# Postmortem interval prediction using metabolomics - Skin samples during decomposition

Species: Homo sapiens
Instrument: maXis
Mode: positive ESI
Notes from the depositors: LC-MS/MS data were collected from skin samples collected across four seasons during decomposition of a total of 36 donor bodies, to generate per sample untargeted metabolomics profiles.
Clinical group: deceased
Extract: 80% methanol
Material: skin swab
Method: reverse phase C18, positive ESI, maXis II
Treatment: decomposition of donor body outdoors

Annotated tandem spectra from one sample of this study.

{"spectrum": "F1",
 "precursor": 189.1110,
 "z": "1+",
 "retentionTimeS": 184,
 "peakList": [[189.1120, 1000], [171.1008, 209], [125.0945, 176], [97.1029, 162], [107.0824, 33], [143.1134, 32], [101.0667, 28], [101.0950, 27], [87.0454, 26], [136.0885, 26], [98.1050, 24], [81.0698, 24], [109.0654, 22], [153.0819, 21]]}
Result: C9H16O4, [M+H]+: Azelaic acid or an isomer (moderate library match). OC(=O)CCCCCCCC(=O)O In shorthand, FA 9:1;O2. Belongs to Fatty Acyls.
Annotated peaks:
- 97.1029 = C7H13+
- 101.0950 = C6H13O+
- 125.0945 = C8H13O+
- 171.1008 = C9H15O3+
- 189.1120 = C9H17O4+ (precursor)

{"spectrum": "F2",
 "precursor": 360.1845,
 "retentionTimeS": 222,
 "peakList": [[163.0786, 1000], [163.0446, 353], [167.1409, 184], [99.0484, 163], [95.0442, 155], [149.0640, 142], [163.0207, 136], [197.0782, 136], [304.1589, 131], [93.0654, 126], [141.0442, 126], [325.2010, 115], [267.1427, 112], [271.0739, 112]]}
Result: No confident match or formula.

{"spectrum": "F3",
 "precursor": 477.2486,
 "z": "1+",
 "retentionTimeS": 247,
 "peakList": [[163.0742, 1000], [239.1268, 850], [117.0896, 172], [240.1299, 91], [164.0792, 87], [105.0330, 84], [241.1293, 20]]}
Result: Composition C26H37O8+; not identified further. Class: Benzene and substituted derivatives.
Annotated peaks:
- 105.0330 = C7H5O+
- 117.0896 = C6H13O2+
- 163.0742 = C10H11O2+
- 239.1268 = C13H19O4+

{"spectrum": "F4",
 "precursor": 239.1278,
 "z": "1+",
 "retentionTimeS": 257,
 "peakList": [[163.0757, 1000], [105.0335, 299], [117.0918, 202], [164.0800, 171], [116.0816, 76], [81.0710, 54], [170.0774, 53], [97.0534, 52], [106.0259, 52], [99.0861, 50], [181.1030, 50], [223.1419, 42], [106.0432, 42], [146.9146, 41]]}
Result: C13H19O4+; most likely C13H18O4 as [M+H]+. No structure assigned. Class: Benzene and substituted derivatives.
Ranked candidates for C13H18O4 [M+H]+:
- 30% 1-(2-hydroxypropoxy)propan-2-yl benzoate, CC(O)COCC(C)OC(=O)c1ccccc1
- 12% 3-(3-hydroxypropoxy)propyl benzoate, O=C(OCCCOCCCO)c1ccccc1
- 6% 2-(2-hydroxypropoxy)propyl benzoate, CC(O)COC(C)COC(=O)c1ccccc1
- 6% 1-(1-hydroxypropan-2-yloxy)propan-2-yl benzoate, CC(CO)OCC(C)OC(=O)c1ccccc1
- 3% 2-(1-hydroxypropan-2-yloxy)propyl benzoate, CC(CO)OC(C)COC(=O)c1ccccc1
- 43% other
Annotated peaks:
- 81.0710 = C6H9+
- 105.0335 = C7H5O+
- 117.0918 = C6H13O2+
- 163.0757 = C10H11O2+

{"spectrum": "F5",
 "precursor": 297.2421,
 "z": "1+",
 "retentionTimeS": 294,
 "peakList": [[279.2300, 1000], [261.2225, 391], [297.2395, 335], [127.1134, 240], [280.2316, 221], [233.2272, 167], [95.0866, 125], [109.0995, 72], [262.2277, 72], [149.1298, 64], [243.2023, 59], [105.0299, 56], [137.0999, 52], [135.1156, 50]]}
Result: Composition C18H33O3+; not identified further.
Annotated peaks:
- 95.0866 = C7H11+
- 109.0995 = C8H13+
- 127.1134 = C8H15O+
- 135.1156 = C10H15+
- 233.2272 = C17H29+
- 261.2225 = C18H29O+
- 279.2300 = C18H31O2+
- 297.2395 = C18H33O3+ (precursor)

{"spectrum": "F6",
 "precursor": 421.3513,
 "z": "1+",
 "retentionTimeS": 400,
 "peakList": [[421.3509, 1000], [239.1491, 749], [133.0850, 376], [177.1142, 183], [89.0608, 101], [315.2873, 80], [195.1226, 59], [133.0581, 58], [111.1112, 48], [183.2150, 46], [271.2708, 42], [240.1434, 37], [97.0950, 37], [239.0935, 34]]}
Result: C23H49O6+; most likely C23H48O6 as [M+H]+. No structure assigned. Class: Organooxygen compounds.
Ranked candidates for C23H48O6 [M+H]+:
- 46% 2-[2-[2-[2-(2-tridecoxyethoxy)ethoxy]ethoxy]ethoxy]ethanol, CCCCCCCCCCCCCOCCOCCOCCOCCOCCO
- 4% CC(C)CC(C)CC(C)CC(C)COCCOCCOCCOCCOCCO
- 3% CC(C)CC(C)CCCC(C)CCOCCOCCOCCOCCOCCO
- 47% other
Annotated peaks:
- 195.1226 = C8H19O5+
- 239.1491 = C10H23O6+
- 315.2873 = C19H39O3+
- 421.3509 = C23H49O6+ (precursor)

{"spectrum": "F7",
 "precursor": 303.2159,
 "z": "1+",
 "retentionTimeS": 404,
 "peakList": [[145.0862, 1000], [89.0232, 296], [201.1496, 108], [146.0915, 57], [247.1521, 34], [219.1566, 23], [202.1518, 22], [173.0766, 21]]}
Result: C16H31O5+; most likely C16H30O5 as [M+H]+. No structure assigned. Class: Fatty Acyls.
Ranked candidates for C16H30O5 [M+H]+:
- 50% dibutyl 2-butoxybutanedioate, CCCCOC(=O)CC(OCCCC)C(=O)OCCCC
- 15% bis(2-methylpropyl) 2-(2-methylpropoxy)butanedioate, CC(C)COC(=O)CC(OCC(C)C)C(=O)OCC(C)C
- 35% other
Annotated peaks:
- 89.0232 = C3H5O3+
- 145.0862 = C7H13O3+
- 201.1496 = C11H21O3+

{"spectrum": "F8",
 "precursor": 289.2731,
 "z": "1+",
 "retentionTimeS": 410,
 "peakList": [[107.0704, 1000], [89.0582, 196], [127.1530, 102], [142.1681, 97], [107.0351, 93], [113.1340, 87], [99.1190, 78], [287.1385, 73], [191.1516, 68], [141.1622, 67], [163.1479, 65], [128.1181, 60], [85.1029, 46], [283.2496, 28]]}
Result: C17H37O3+; most likely C17H36O3 as [M+H]+. No structure assigned.
Ranked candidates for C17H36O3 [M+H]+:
- 11% 2-(2-tridecoxyethoxy)ethanol, CCCCCCCCCCCCCOCCOCCO
- 89% other
Annotated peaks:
- 85.1029 = C6H13+
- 107.0704 = C4H11O3+
- 113.1340 = C8H17+
- 141.1622 = C10H21+
